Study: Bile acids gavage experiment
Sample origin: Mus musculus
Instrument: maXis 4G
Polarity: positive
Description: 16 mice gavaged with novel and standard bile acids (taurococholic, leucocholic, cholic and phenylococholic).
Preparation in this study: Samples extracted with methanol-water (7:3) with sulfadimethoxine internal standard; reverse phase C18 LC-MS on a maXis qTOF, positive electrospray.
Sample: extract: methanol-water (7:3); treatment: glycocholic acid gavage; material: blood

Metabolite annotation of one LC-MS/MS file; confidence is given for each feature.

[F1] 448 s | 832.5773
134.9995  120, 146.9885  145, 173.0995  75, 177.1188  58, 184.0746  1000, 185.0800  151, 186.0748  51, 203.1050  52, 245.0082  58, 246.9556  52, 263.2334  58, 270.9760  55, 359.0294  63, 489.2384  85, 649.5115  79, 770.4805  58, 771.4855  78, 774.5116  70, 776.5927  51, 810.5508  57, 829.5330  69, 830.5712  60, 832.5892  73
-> Fragments are those of a phosphatidylcholine. Mass fits PC 40:7, C48H82NO8P, as [M+H]+.
Assigned peaks: 489.2384 C27H38O6P+ | 774.5116 C44H73NO8P+ (loss of C4H10) | 776.5927 C46H83NO6P+ (loss of C2O2) | 832.5892 precursor

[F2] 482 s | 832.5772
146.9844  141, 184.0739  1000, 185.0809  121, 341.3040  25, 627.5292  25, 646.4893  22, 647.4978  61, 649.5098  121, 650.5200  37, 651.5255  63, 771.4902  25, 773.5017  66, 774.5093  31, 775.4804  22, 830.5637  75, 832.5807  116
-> C48H83NO8P+; most likely C48H82NO8P as [M+H]+. No structure assigned.
Assigned peaks: 146.9844 C4H4O4P+ | 185.0809 C9H13O4+ | 647.4978 C36H72O7P+ (loss of C12H11NO) | 832.5807 precursor

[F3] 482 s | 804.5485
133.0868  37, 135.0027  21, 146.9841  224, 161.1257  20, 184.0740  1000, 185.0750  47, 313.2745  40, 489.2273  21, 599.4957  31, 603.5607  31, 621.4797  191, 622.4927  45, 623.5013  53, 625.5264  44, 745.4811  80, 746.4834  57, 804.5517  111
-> [M+H]+ of PC 38:7, C46H78NO8P.
Assigned peaks: 146.9841 C4H4O4P+ | 313.2745 C19H37O3+ | 745.4811 C43H70O8P+ (loss of C3H9N) | 804.5517 precursor

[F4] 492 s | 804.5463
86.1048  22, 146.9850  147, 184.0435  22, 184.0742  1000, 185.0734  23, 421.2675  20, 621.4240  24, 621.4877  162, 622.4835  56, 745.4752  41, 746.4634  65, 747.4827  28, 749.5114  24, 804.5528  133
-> Composition C44H80NNaO8P+; not identified further. Class: Glycerophospholipids.
Assigned peaks: 146.9850 C4H4O4P+ | 745.4752 C41H71NaO8P+ (loss of C3H9N) | 804.5528 precursor

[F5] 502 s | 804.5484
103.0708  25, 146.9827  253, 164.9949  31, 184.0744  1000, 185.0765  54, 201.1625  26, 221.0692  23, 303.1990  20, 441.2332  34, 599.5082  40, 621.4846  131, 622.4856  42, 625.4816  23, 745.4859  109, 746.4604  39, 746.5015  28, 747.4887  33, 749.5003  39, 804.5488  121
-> [M+H]+ of PC 38:7, C46H78NO8P.
Assigned peaks: 745.4859 C43H70O8P+ (loss of C3H9N) | 804.5488 precursor

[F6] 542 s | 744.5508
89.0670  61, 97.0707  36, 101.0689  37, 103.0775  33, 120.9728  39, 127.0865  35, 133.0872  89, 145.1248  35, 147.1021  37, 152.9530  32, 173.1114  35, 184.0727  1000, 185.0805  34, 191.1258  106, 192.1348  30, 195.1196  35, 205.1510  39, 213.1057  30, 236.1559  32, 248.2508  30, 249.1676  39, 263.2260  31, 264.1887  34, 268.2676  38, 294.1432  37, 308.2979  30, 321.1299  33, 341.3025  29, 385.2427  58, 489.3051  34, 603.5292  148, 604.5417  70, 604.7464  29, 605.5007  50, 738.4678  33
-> Composition C41H79NO8P+; not identified further.
Assigned peaks: 604.5417 C35H75NO4P+ (loss of C6H4O4)

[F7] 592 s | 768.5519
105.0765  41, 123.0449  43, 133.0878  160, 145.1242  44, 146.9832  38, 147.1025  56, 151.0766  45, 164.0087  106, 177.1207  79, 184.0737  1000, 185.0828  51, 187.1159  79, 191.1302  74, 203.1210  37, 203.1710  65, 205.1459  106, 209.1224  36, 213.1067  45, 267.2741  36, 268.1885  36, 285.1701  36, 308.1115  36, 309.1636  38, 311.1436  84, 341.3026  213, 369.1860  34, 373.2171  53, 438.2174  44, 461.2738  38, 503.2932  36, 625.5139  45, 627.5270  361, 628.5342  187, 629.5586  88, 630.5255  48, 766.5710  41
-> Composition C43H79NO8P+; not identified further.
Assigned peaks: 123.0449 C7H7O2+ | 147.1025 C7H15O3+ | 151.0766 C9H11O2+ | 205.1459 C13H19NO+• | 628.5342 C40H70NO4+ (loss of C3H9O4P) | 630.5255 C36H73NO5P+ (loss of C7H6O3)

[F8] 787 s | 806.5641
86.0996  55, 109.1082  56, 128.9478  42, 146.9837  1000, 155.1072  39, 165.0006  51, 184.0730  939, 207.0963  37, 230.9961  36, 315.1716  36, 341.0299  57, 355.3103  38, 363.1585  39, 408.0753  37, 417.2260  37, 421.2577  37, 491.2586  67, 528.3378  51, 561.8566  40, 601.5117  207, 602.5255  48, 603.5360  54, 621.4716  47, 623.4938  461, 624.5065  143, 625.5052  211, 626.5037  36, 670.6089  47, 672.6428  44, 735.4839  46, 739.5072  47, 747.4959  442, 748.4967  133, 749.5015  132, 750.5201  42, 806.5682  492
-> Composition C44H82NNaO8P+; not identified further. Class: Glycerophospholipids.
Assigned peaks: 146.9837 C4H4O4P+ | 624.5065 C35H72NNaO4P+ (loss of C9H10O4) | 747.4959 C41H73NaO8P+ (loss of C3H9N) | 806.5682 precursor
